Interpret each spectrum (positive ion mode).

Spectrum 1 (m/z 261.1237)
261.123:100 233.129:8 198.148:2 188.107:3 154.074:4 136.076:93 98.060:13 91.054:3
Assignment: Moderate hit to cyclo(tyrosyl-prolyl), C1CCC2C(O)=NC(Cc3ccc(O)cc3)C(=O)N12; C14H16N2O3 as [M+H]+. The formula is firmer than the structure. Belongs to Organic acids and derivatives > Carboxylic acids and derivatives. Eluted at 1.9 min.
Fragment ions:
98.060 C5H8NO+ loss of C9H9NO2
136.076 C8H10NO+ loss of C6H7NO2
188.107 C12H14NO+ loss of C2H3NO2
233.129 C13H17N2O2+ loss of CO
261.123 precursor

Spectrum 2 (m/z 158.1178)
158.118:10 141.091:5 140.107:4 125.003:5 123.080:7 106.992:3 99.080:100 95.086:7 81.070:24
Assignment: Composition C8H16NO2+; not identified further. Eluted at 1.9 min.
Fragment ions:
81.070 C6H9+ loss of C2H7NO2
95.086 C7H11+ loss of CH5NO2
99.080 C6H11O+ loss of C2H5NO
123.080 C8H11O+ loss of H2O + NH3
141.091 C8H13O2+ loss of NH3
158.118 precursor

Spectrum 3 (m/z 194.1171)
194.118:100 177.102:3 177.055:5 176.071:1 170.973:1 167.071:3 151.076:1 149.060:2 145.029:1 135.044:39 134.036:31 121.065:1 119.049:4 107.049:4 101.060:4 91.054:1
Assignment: Composition C11H16NO2+; not identified further. Eluted at 1.9 min.
Fragment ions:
101.060 C5H9O2+ loss of C6H7N
107.049 C7H7O+ loss of C4H9NO
119.049 C8H7O+ loss of C3H9NO
134.036 C8H6O2+•
135.044 C8H7O2+ loss of C3H9N
149.060 C9H9O2+ loss of C2H7N
194.118 precursor

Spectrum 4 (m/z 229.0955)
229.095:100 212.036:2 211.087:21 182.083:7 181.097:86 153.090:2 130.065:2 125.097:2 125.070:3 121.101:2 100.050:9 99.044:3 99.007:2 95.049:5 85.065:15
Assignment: Unknown. Eluted at 1.9 min.

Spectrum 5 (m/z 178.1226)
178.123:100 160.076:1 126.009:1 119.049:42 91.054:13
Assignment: Composition C11H16NO+; not identified further. Eluted at 2.0 min.
Fragment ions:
91.054 C7H7+ loss of C4H9NO
119.049 C8H7O+ loss of C3H9N
178.123 precursor
Chance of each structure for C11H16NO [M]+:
19% trimethyl(phenacyl)azanium, C[N+](C)(C)CC(=O)c1ccccc1
6% [(E)-2-(4-hydroxyphenyl)ethenyl]-trimethylazanium, C[N+](C)(C)C=Cc1ccc(O)cc1
6% trimethyl-(4-methylbenzoyl)azanium, Cc1ccc(C(=O)[N+](C)(C)C)cc1
4% (2-formylphenyl)methyl-trimethylazanium, C[N+](C)(C)Cc1ccccc1C=O
65% none of these

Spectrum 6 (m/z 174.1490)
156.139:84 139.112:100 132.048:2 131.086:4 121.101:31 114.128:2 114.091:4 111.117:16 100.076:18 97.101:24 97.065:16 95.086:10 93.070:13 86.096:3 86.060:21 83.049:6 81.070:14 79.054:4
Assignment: Ion C9H20NO2+, likely [M+H]+ of C9H19NO2; structure open. Likely class: Fatty Acyls. Eluted at 2.0 min.
Fragment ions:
81.070 C6H9+ loss of C3H11NO2
83.049 C5H7O+ loss of C4H13NO
86.060 C4H8NO+ loss of C5H12O
93.070 C7H9+ loss of C2H11NO2
95.086 C7H11+ loss of C2H9NO2
97.065 C6H9O+ loss of C3H11NO
97.101 C7H13+ loss of C2H7NO2
100.076 C5H10NO+ loss of C4H10O
111.117 C8H15+ loss of CH5NO2
121.101 C9H13+ loss of 2 H2O + NH3
139.112 C9H15O+ loss of H2O + NH3
156.139 C9H18NO+ loss of H2O

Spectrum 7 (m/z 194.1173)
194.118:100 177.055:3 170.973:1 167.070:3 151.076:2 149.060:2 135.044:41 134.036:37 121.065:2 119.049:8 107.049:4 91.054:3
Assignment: Composition C11H16NO2+; not identified further. Eluted at 2.0 min.
Fragment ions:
91.054 C7H7+ loss of C4H9NO2
107.049 C7H7O+ loss of C4H9NO
119.049 C8H7O+ loss of C3H9NO
121.065 C8H9O+ loss of C3H7NO
134.036 C8H6O2+•
135.044 C8H7O2+ loss of C3H9N
149.060 C9H9O2+ loss of C2H7N
194.118 precursor

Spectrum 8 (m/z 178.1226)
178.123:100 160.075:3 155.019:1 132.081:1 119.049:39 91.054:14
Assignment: Composition C11H16NO+; not identified further. Eluted at 2.1 min.
Fragment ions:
91.054 C7H7+ loss of C4H9NO
119.049 C8H7O+ loss of C3H9N
178.123 precursor

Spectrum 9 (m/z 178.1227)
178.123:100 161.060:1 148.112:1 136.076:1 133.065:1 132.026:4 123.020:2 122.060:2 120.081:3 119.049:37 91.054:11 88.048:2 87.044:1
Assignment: Composition C11H16NO+; not identified further. Eluted at 2.2 min.
Fragment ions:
91.054 C7H7+ loss of C4H9NO
119.049 C8H7O+ loss of C3H9N
120.081 C8H10N+ loss of C3H6O
122.060 C7H8NO+ loss of C4H8
178.123 precursor
Chance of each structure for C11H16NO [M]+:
12% [(E)-2-(4-hydroxyphenyl)ethenyl]-trimethylazanium, C[N+](C)(C)C=Cc1ccc(O)cc1
10% trimethyl(phenacyl)azanium, C[N+](C)(C)CC(=O)c1ccccc1
6% trimethyl-(4-methylbenzoyl)azanium, Cc1ccc(C(=O)[N+](C)(C)C)cc1
5% (2-formylphenyl)methyl-trimethylazanium, C[N+](C)(C)Cc1ccccc1C=O
67% none of these

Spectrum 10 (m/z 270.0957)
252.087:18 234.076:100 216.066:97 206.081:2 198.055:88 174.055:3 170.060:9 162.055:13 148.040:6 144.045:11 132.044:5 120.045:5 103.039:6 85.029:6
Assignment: Ion C12H16NO6+, likely [M+H]+ of C12H15NO6; structure open. Likely class: Benzene and substituted derivatives. Eluted at 2.2 min.
Fragment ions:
85.029 C4H5O2+ loss of C8H11NO4
103.039 C4H7O3+ loss of C8H9NO3
120.045 C7H6NO+ loss of C5H10O5
132.044 C8H6NO+ loss of C4H10O5
144.045 C9H6NO+ loss of C3H10O5
148.040 C8H6NO2+ loss of C4H10O4
162.055 C9H8NO2+ loss of C3H8O4
170.060 C11H8NO+ loss of CH8O5
198.055 C12H8NO2+ loss of H8O4
216.066 C12H10NO3+ loss of 3 H2O
234.076 C12H12NO4+ loss of 2 H2O
252.087 C12H14NO5+ loss of H2O
Chance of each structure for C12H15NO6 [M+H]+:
48% 2-(2,3,4,5-tetrahydroxypent-1-enylamino)benzoic acid, O=C(O)c1ccccc1NC=C(O)C(O)C(O)CO
13% 2-[(2,3,4-trihydroxyoxolan-2-yl)methylamino]benzoic acid, O=C(O)c1ccccc1NCC1(O)OCC(O)C1O
6% Nc1c(C(=O)O)cccc1C1OC(CO)C(O)C1O
4% O=C(O)c1ccccc1NC1OC(CO)C(O)C1O
4% 2-[(3,4,5-trihydroxyoxan-2-yl)amino]benzoic acid, O=C(O)c1ccccc1NC1OCC(O)C(O)C1O
25% none of these

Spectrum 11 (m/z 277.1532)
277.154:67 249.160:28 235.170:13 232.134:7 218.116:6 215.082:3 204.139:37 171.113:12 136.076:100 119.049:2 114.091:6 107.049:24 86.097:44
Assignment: C15H20N2O3, [M+H]+: Cyclo(Tyr-Leu) or an isomer (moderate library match). CC(C)CC1NC(=O)C(Cc2ccc(O)cc2)NC1=O. (Organic acids and derivatives / Carboxylic acids and derivatives). Eluted at 2.2 min.
Fragment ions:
86.097 C5H12N+ loss of C10H9NO3
107.049 C7H7O+ loss of C8H14N2O2
114.091 C6H12NO+ loss of C9H9NO2
119.049 C8H7O+ loss of C7H14N2O2
136.076 C8H10NO+ loss of C7H11NO2
171.113 C8H15N2O2+ loss of C7H6O
204.139 C13H18NO+ loss of C2H3NO2
232.134 C14H18NO2+ loss of CH3NO
249.160 C14H21N2O2+ loss of CO
277.154 precursor

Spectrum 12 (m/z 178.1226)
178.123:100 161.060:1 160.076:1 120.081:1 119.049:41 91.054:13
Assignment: Composition C11H16NO+; not identified further. Eluted at 2.3 min.
Fragment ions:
91.054 C7H7+ loss of C4H9NO
119.049 C8H7O+ loss of C3H9N
178.123 precursor

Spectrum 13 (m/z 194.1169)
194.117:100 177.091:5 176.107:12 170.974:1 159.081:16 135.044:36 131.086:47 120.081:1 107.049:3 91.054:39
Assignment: Ion C11H16NO2+, likely [M+H]+ of C11H15NO2; structure open. Likely class: Tetrahydroisoquinolines. Eluted at 2.3 min.
Fragment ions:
91.054 C7H7+ loss of C4H9NO2
107.049 C7H7O+ loss of C4H9NO
131.086 C10H11+ loss of CH5NO2
135.044 C8H7O2+ loss of C3H9N
159.081 C11H11O+ loss of H2O + NH3
176.107 C11H14NO+ loss of H2O
177.091 C11H13O2+ loss of NH3
194.117 precursor
Chance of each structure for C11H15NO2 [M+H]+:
10% 1,1-Dimethyl-1,2,3,4-tetrahydroisoquinoline-6,7-diol, CC1(C)NCCc2cc(O)c(O)cc21
8% 1-ethyl-1,2,3,4-tetrahydroisoquinoline-6,7-diol, CCC1NCCc2cc(O)c(O)cc21 (in silico)
5% 1-ethyl-1,2,3,4-tetrahydroisoquinoline-7,8-diol, CCC1NCCc2ccc(O)c(O)c21
77% none of these

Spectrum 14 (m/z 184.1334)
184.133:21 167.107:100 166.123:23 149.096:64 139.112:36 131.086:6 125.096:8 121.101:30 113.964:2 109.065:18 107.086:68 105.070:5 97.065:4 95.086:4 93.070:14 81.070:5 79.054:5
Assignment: Composition C10H18NO2+; not identified further. Eluted at 2.4 min.
Fragment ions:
79.054 C6H7+ loss of C4H11NO2
81.070 C6H9+ loss of C4H9NO2
93.070 C7H9+ loss of C3H9NO2
105.070 C8H9+ loss of C2H9NO2
107.086 C8H11+ loss of C2H7NO2
109.065 C7H9O+ loss of C3H9NO
121.101 C9H13+ loss of CH5NO2
125.096 C8H13O+ loss of C2H5NO
131.086 C10H11+ loss of 2 H2O + NH3
139.112 C9H15O+ loss of CH3NO
149.096 C10H13O+ loss of H2O + NH3
166.123 C10H16NO+ loss of H2O
167.107 C10H15O2+ loss of NH3
184.133 precursor

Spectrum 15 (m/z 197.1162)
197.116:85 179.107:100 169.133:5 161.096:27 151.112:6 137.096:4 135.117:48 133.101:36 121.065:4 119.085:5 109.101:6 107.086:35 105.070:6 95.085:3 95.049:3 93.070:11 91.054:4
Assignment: C11H16O3, seen as [M+H]+. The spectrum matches Loliolide, C1=C2C(C)(C)CC(O)CC2(C)OC1=O (MSI level 2). Compound class: Benzofurans. Eluted at 2.4 min.
Fragment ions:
91.054 C7H7+ loss of C4H10O3
93.070 C7H9+ loss of C4H8O3
95.049 C6H7O+ loss of C5H10O2
95.085 C7H11+ loss of C4H6O3
105.070 C8H9+ loss of C3H8O3
107.086 C8H11+ loss of C3H6O3
109.101 C8H13+ loss of C3H4O3
119.085 C9H11+ loss of C2H6O3
121.065 C8H9O+ loss of C3H8O2
133.101 C10H13+ loss of CH2O2 + H2O
135.117 C10H15+ loss of CH2O3
137.096 C9H13O+ loss of C2H4O2
151.112 C10H15O+ loss of CH2O2
161.096 C11H13O+ loss of 2 H2O
179.107 C11H15O2+ loss of H2O
197.116 precursor

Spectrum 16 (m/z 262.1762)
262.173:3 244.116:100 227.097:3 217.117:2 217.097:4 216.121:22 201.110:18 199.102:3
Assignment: Unassigned. Eluted at 2.5 min.

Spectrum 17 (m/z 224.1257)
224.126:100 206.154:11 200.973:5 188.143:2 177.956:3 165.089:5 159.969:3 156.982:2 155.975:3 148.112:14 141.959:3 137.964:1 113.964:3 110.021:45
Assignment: Ion C10H19NNaO3+, likely [M+Na]+ of C10H19NO3; structure open. Eluted at 2.5 min.
Fragment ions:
110.021 C3H5NNaO2+ loss of C7H14O
148.112 C10H14N+ loss of H5NaO3
165.089 C8H14NaO2+ loss of C2H5NO
224.126 precursor

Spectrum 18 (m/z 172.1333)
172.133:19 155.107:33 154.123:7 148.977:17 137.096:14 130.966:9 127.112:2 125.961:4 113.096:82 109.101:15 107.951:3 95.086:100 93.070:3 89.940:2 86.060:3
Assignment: Composition C9H18NO2+; not identified further. Eluted at 2.6 min.
Fragment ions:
95.086 C7H11+ loss of C2H7NO2
109.101 C8H13+ loss of CH5NO2
113.096 C7H13O+ loss of C2H5NO
137.096 C9H13O+ loss of H2O + NH3
154.123 C9H16NO+ loss of H2O
155.107 C9H15O2+ loss of NH3
172.133 precursor

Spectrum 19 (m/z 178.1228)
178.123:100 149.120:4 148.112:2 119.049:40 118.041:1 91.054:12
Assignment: Composition C11H16NO+; not identified further. Eluted at 2.6 min.
Fragment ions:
91.054 C7H7+ loss of C4H9NO
119.049 C8H7O+ loss of C3H9N
148.112 C10H14N+ loss of CH2O
178.123 precursor

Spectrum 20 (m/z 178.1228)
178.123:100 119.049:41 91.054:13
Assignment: Composition C11H16NO+; not identified further. Eluted at 2.7 min.
Fragment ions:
91.054 C7H7+ loss of C4H9NO
119.049 C8H7O+ loss of C3H9N
178.123 precursor

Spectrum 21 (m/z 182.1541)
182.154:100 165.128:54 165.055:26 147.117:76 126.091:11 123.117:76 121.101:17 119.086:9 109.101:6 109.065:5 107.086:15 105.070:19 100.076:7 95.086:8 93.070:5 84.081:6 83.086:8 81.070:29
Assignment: Composition C11H20NO+; not identified further. Possibly formed in the source. Eluted at 2.7 min.
Fragment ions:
81.070 C6H9+ loss of C5H11NO
83.086 C6H11+ loss of C5H9NO
84.081 C5H10N+ loss of C6H10O
93.070 C7H9+ loss of C4H11NO
95.086 C7H11+ loss of C4H9NO
100.076 C5H10NO+ loss of C6H10
105.070 C8H9+ loss of C3H11NO
107.086 C8H11+ loss of C3H9NO
109.065 C7H9O+ loss of C4H11N
109.101 C8H13+ loss of C3H7NO
119.086 C9H11+ loss of C2H9NO
121.101 C9H13+ loss of C2H7NO
123.117 C9H15+ loss of C2H5NO
126.091 C7H12NO+ loss of C4H8
147.117 C11H15+ loss of H2O + NH3
165.128 C11H17O+ loss of NH3
182.154 precursor

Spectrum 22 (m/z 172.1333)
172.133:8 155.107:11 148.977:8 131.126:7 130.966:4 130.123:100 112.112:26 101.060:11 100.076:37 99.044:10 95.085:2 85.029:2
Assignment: Ion C9H18NO2+, likely [M+H]+ of C9H17NO2; structure open. Eluted at 2.7 min.
Fragment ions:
99.044 C5H7O2+ loss of C4H11N
100.076 C5H10NO+ loss of C4H8O
101.060 C5H9O2+ loss of C4H9N
112.112 C7H14N+ loss of C2H4O2
130.123 C7H16NO+ loss of C2H2O
155.107 C9H15O2+ loss of NH3
172.133 precursor

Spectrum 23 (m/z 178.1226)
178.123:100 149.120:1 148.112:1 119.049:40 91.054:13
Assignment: Composition C11H16NO+; not identified further. Eluted at 2.8 min.
Fragment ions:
91.054 C7H7+ loss of C4H9NO
119.049 C8H7O+ loss of C3H9N
178.123 precursor

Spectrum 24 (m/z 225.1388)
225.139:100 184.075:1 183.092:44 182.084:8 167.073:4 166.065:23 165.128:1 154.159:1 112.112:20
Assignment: Ion C15H17N2+, likely [M+H]+ of C15H16N2; structure open. Eluted at 2.8 min.
Fragment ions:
166.065 C12H8N+ loss of C3H9N
167.073 C12H9N+•
182.084 C12H10N2+•
183.092 C12H11N2+ loss of C3H6
225.139 precursor

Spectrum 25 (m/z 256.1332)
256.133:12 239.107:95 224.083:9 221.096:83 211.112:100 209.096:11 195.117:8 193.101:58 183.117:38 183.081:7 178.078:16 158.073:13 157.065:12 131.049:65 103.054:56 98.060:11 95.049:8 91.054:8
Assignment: Composition C16H18NO2+; not identified further. Eluted at 2.9 min.
Fragment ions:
91.054 C7H7+ loss of C9H11NO2
95.049 C6H7O+ loss of C10H11NO
98.060 C5H8NO+ loss of C11H10O
103.054 C8H7+ loss of C8H11NO2
131.049 C9H7O+ loss of C7H11NO
157.065 C11H9O+ loss of C5H9NO
158.073 C11H10O+•
178.078 C14H10+•
183.081 C13H11O+ loss of C3H7NO
183.117 C14H15+ loss of C2H3NO2
193.101 C15H13+ loss of CH5NO2
195.117 C15H15+ loss of CH3NO2
209.096 C15H13O+ loss of CH5NO
211.112 C15H15O+ loss of CH3NO
221.096 C16H13O+ loss of H2O + NH3
239.107 C16H15O2+ loss of NH3
256.133 precursor

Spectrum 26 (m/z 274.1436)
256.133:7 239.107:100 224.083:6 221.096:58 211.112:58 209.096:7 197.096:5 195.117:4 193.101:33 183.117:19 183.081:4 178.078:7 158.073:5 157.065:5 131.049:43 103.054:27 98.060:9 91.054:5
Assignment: Composition C16H20NO3+; not identified further. Eluted at 2.9 min.
Fragment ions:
91.054 C7H7+ loss of C9H13NO3
98.060 C5H8NO+ loss of C11H12O2
103.054 C8H7+ loss of C8H13NO3
131.049 C9H7O+ loss of C7H13NO2
157.065 C11H9O+ loss of C5H11NO2
183.081 C13H11O+ loss of C3H9NO2
183.117 C14H15+ loss of C2H5NO3
193.101 C15H13+ loss of CH7NO3
195.117 C15H15+ loss of CH5NO3
197.096 C14H13O+ loss of C2H7NO2
209.096 C15H13O+ loss of CH7NO2
211.112 C15H15O+ loss of CH5NO2
221.096 C16H13O+ loss of 2 H2O + NH3
239.107 C16H15O2+ loss of H2O + NH3
256.133 C16H18NO2+ loss of H2O

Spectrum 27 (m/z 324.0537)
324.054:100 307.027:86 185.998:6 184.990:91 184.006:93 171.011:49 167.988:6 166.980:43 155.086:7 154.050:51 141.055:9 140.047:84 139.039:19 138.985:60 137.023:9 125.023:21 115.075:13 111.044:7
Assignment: Ion C14H14NO6S+, likely [M+H]+ of C14H13NO6S; structure open. Eluted at 2.9 min.
Fragment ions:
111.044 C6H7O2+
125.023 C6H5O3+ loss of C8H9NO3S
137.023 C7H5O3+ loss of C7H9NO3S
139.039 C7H7O3+ loss of C7H7NO3S
140.047 C7H8O3+•
141.055 C7H9O3+ loss of C7H5NO3S
154.050 C7H8NO3+ loss of C7H6O3S
155.086 C12H11+ loss of C2H3NO6S
171.011 C7H7O3S+ loss of C7H7NO3
184.006 C7H6NO3S+ loss of C7H8O3
184.990 C7H5O4S+ loss of C7H9NO2
307.027 C14H11O6S+ loss of NH3
324.054 precursor

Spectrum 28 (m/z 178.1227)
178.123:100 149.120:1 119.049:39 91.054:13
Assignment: Composition C11H16NO+; not identified further. Eluted at 2.9 min.
Fragment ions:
91.054 C7H7+ loss of C4H9NO
119.049 C8H7O+ loss of C3H9N
178.123 precursor

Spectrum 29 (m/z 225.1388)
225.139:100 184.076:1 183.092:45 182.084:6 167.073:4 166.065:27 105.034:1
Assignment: Ion C15H17N2+, likely [M+H]+ of C15H16N2; structure open. Eluted at 2.9 min.
Fragment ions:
166.065 C12H8N+ loss of C3H9N
182.084 C12H10N2+•
183.092 C12H11N2+ loss of C3H6
225.139 precursor

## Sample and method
Source: Amycolatopsis
MS platform: Q-Exactive
Study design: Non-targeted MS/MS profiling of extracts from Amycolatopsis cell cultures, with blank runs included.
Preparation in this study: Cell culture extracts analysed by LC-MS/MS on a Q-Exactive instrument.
Method: Q-Exactive LC-MS/MS
Material: cell culture extract
Title: Amycolatopsis Extracts
